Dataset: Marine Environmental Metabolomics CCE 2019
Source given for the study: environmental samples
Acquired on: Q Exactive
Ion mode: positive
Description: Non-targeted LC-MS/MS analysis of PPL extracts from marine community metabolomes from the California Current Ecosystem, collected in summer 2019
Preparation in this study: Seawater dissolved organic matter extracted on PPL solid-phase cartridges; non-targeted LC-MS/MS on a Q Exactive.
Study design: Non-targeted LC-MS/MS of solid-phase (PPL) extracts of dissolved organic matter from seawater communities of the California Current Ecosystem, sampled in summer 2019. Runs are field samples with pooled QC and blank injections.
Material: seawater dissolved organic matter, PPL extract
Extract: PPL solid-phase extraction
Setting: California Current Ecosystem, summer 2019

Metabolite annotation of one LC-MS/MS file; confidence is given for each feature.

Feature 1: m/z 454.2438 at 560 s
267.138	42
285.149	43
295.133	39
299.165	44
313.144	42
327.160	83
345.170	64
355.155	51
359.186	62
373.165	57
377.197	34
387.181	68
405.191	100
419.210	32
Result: Ion formula C23H36NO8+; adduct and structure open. Estimated probability 1.00.
Assigned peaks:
327.160 C20H23O4+
345.170 C20H25O5+
355.155 C21H23O5+ (loss of C2H13NO3)
359.186 C21H27O5+ (loss of C2H9NO3)
373.165 C21H25O6+ (loss of C2H11NO2)
377.197 C21H29O6+ (loss of C2H7NO2)
387.181 C22H27O6+ (loss of CH9NO2)
405.191 C22H29O7+ (loss of CH7NO)

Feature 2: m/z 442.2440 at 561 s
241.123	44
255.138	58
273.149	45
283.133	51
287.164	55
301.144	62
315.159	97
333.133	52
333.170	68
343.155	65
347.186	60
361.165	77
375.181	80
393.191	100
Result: Ion C22H36NO8+, likely [M+NH4]+ of C22H32O8; structure open. Estimated probability 0.96.
Assigned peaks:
241.123 C16H17O2+
315.159 C19H23O4+
333.170 C19H25O5+
343.155 C20H23O5+ (loss of C2H13NO3)
347.186 C20H27O5+ (loss of C2H9NO3)
361.165 C20H25O6+ (loss of C2H11NO2)
375.181 C21H27O6+ (loss of CH9NO2)
393.191 C21H29O7+ (loss of CH7NO)

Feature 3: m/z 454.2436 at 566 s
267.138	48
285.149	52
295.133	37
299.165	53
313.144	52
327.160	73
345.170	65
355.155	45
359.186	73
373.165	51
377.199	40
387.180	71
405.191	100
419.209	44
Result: Ion C23H36NO8+, likely [M+NH4]+ of C23H32O8; structure open. Estimated probability 0.99.
Assigned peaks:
327.160 C20H23O4+
345.170 C20H25O5+
355.155 C21H23O5+ (loss of C2H13NO3)
359.186 C21H27O5+ (loss of C2H9NO3)
373.165 C21H25O6+ (loss of C2H11NO2)
405.191 C22H29O7+ (loss of CH7NO)
419.209 C23H31O7+ (loss of H2O + NH3)

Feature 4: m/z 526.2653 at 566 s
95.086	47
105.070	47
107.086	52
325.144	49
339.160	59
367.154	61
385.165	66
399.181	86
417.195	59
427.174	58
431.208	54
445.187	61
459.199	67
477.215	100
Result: Ion C26H40NO10+, likely [M+NH4]+ of C26H36O10; structure open. Estimated probability 0.97.
Assigned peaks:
95.086 C7H11+
105.070 C8H9+
107.086 C8H11+
399.181 C23H27O6+
431.208 C24H31O7+ (loss of C2H9NO3)
445.187 C24H29O8+ (loss of C2H11NO2)
477.215 C25H33O9+ (loss of CH7NO)

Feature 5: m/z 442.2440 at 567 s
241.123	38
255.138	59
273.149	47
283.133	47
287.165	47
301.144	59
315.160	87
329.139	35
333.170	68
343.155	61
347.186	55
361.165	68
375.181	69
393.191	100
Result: Ion C22H36NO8+, likely [M+NH4]+ of C22H32O8; structure open. Estimated probability 0.97.
Assigned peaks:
241.123 C16H17O2+
315.160 C19H23O4+
329.139 C19H21O5+
333.170 C19H25O5+
343.155 C20H23O5+ (loss of C2H13NO3)
347.186 C20H27O5+ (loss of C2H9NO3)
361.165 C20H25O6+ (loss of C2H11NO2)
375.181 C21H27O6+ (loss of CH9NO2)
393.191 C21H29O7+ (loss of CH7NO)

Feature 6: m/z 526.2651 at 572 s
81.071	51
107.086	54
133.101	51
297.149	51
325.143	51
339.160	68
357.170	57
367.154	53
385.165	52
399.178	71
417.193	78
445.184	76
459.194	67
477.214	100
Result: Ion C26H40NO10+, likely [M+NH4]+ of C26H36O10; structure open. Estimated probability 0.98.
Assigned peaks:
81.071 C6H9+
107.086 C8H11+
133.101 C10H13+
417.193 C23H29O7+
477.214 C25H33O9+ (loss of CH7NO)

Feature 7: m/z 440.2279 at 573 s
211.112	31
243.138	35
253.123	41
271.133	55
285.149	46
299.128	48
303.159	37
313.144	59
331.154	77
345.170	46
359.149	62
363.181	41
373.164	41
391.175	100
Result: Ion C22H34NO8+, likely [M+NH4]+ of C22H30O8; structure open. Estimated probability 0.99.
Assigned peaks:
211.112 C15H15O+
303.159 C18H23O4+
313.144 C19H21O4+
331.154 C19H23O5+
345.170 C20H25O5+ (loss of C2H9NO3)
359.149 C20H23O6+ (loss of C2H11NO2)
363.181 C20H27O6+ (loss of C2H7NO2)
391.175 C21H27O7+ (loss of CH7NO)

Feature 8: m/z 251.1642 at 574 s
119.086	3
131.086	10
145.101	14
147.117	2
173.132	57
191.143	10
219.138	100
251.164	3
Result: Ion C15H23O3+, likely [M+H]+ of C15H22O3; structure open. Estimated probability 0.96.
Assigned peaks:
131.086 C10H11+
145.101 C11H13+
173.132 C13H17+ (loss of C2H6O3)
191.143 C13H19O+ (loss of C2H4O2)
219.138 C14H19O2+ (loss of CH4O)
251.164 C15H23O3+ (precursor)
Structure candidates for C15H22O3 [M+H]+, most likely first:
C=C1C2CCC(C)(C)C1CCC(=O)C2C(=O)OC 6%
3-(2-adamantyl)-2-(methoxymethyl)prop-2-enoic acid, COCC(=CC1C2CC3CC(C2)CC1C3)C(=O)O 4%
none of these 90%

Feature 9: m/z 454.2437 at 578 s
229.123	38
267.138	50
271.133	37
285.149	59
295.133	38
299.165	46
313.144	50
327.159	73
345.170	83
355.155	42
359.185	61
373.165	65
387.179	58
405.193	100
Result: Ion C23H36NO8+, likely [M+NH4]+ of C23H32O8; structure open. Estimated probability 0.99.
Assigned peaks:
229.123 C15H17O2+
327.159 C20H23O4+
345.170 C20H25O5+
355.155 C21H23O5+ (loss of C2H13NO3)
405.193 C22H29O7+ (loss of CH7NO)

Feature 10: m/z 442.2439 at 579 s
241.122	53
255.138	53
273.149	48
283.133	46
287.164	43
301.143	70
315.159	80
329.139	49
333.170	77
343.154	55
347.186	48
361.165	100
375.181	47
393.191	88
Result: Ion C22H36NO8+, likely [M+NH4]+ of C22H32O8; structure open. Estimated probability 0.98.
Assigned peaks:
241.122 C16H17O2+
329.139 C19H21O5+
333.170 C19H25O5+
347.186 C20H27O5+ (loss of C2H9NO3)
361.165 C20H25O6+ (loss of C2H11NO2)
375.181 C21H27O6+ (loss of CH9NO2)
393.191 C21H29O7+ (loss of CH7NO)

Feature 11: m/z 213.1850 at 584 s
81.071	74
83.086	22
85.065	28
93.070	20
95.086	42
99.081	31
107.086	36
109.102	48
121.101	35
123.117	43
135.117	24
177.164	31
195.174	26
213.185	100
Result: Ion C13H25O2+, likely [M+H]+ of C13H24O2; structure open. Estimated probability 0.91.
Assigned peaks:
81.071 C6H9+
83.086 C6H11+
85.065 C5H9O+
93.070 C7H9+
95.086 C7H11+
99.081 C6H11O+
107.086 C8H11+
109.102 C8H13+
123.117 C9H15+ (loss of C4H10O2)
135.117 C10H15+ (loss of C3H10O2)
177.164 C13H21+ (loss of 2 H2O)
195.174 C13H23O+ (loss of H2O)
213.185 C13H25O2+ (precursor)

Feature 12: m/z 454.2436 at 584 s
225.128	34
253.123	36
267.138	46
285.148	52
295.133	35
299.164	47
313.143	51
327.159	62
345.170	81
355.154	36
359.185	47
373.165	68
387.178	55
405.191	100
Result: Ion C23H36NO8+, likely [M+NH4]+ of C23H32O8; structure open. Estimated probability 0.97.
Assigned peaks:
225.128 C16H17O+
345.170 C20H25O5+
405.191 C22H29O7+ (loss of CH7NO)

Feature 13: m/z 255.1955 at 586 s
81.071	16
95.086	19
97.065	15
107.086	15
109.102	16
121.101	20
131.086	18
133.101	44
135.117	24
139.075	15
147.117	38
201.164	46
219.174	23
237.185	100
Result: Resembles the [M+H]+ spectrum of FA 18:2;O (m/z 297.2424); the precursor differs by -C3H6. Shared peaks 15, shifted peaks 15. So [M+H]+ of C15H26O3. Treat the relationship as a lead only.
Assigned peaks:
81.071 C6H9+
95.086 C7H11+
97.065 C6H9O+
107.086 C8H11+
109.102 C8H13+
121.101 C9H13+
131.086 C10H11+
133.101 C10H13+
135.117 C10H15+
201.164 C15H21+ (loss of 3 H2O)
219.174 C15H23O+ (loss of 2 H2O)
237.185 C15H25O2+ (loss of H2O)

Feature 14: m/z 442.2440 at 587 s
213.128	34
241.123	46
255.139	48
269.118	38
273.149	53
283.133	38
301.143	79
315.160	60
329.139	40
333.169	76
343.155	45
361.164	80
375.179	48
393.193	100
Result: Ion C22H36NO8+, likely [M+NH4]+ of C22H32O8; structure open. Estimated probability 0.98.
Assigned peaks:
213.128 C15H17O+
241.123 C16H17O2+
315.160 C19H23O4+
329.139 C19H21O5+
343.155 C20H23O5+ (loss of C2H13NO3)
393.193 C21H29O7+ (loss of CH7NO)

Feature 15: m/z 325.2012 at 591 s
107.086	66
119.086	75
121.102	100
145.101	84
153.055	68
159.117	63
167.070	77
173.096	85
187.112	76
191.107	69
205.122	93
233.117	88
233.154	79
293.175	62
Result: Ion formula C18H29O5+; adduct and structure open. Estimated probability 0.96.
Assigned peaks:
107.086 C8H11+
119.086 C9H11+
121.102 C9H13+
145.101 C11H13+
153.055 C8H9O3+
159.117 C12H15+
167.070 C9H11O3+
173.096 C12H13O+
191.107 C12H15O2+
205.122 C13H17O2+
233.154 C15H21O2+ (loss of C3H8O3)
293.175 C17H25O4+ (loss of CH4O)

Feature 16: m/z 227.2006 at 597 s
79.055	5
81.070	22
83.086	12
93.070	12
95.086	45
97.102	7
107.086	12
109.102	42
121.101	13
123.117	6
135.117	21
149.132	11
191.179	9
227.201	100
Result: Ion C14H27O2+, likely [M+H]+ of C14H26O2; structure open. Estimated probability 0.90.
Assigned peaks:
79.055 C6H7+
81.070 C6H9+
83.086 C6H11+
93.070 C7H9+
95.086 C7H11+
97.102 C7H13+
107.086 C8H11+
109.102 C8H13+
121.101 C9H13+
123.117 C9H15+
149.132 C11H17+ (loss of C3H10O2)
191.179 C14H23+ (loss of 2 H2O)
227.201 C14H27O2+ (precursor)
Structure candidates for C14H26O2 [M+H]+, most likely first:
14-hydroxytetradec-9-en-2-one, CC(=O)CCCCCCC=CCCCCO 14%
none of these 86%

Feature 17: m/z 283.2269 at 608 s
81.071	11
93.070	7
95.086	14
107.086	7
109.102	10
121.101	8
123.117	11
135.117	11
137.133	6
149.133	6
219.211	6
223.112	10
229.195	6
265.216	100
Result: Ion formula C17H31O3+; adduct and structure open. Estimated probability 0.99.
Assigned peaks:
81.071 C6H9+
93.070 C7H9+
95.086 C7H11+
107.086 C8H11+
109.102 C8H13+
121.101 C9H13+
123.117 C9H15+
135.117 C10H15+
137.133 C10H17+
149.133 C11H17+
219.211 C16H27+ (loss of CH2O2 + H2O)
229.195 C17H25+ (loss of 3 H2O)
265.216 C17H29O2+ (loss of H2O)

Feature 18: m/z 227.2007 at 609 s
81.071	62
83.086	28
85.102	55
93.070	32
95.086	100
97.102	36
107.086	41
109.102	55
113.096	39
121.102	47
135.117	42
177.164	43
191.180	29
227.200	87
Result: Ion formula C14H27O2+; adduct and structure open. Estimated probability 1.00.
Assigned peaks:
81.071 C6H9+
83.086 C6H11+
85.102 C6H13+
93.070 C7H9+
95.086 C7H11+
97.102 C7H13+
107.086 C8H11+
109.102 C8H13+
113.096 C7H13O+
121.102 C9H13+
177.164 C13H21+ (loss of CH6O2)
191.180 C14H23+ (loss of 2 H2O)
227.200 C14H27O2+ (precursor)

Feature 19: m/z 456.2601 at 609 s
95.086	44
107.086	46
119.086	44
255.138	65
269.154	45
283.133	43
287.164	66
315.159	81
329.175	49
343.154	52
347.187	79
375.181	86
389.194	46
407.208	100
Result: Ion C23H38NO8+, likely [M+NH4]+ of C23H34O8; structure open. Estimated probability 0.97.
Assigned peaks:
95.086 C7H11+
107.086 C8H11+
119.086 C9H11+
329.175 C20H25O4+
347.187 C20H27O5+
375.181 C21H27O6+ (loss of C2H11NO2)
407.208 C22H31O7+ (loss of CH7NO)

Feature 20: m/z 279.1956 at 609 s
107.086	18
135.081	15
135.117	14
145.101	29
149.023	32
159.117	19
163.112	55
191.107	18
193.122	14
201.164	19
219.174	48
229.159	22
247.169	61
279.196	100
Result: Ion formula C17H27O3+; adduct and structure open. Estimated probability 1.00.
Assigned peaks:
107.086 C8H11+
135.081 C9H11O+
135.117 C10H15+
145.101 C11H13+
159.117 C12H15+
163.112 C11H15O+
191.107 C12H15O2+ (loss of C5H12O)
193.122 C12H17O2+ (loss of C5H10O)
201.164 C15H21+ (loss of C2H6O3)
219.174 C15H23O+ (loss of C2H4O2)
229.159 C16H21O+ (loss of CH6O2)
247.169 C16H23O2+ (loss of CH4O)
279.196 C17H27O3+ (precursor)
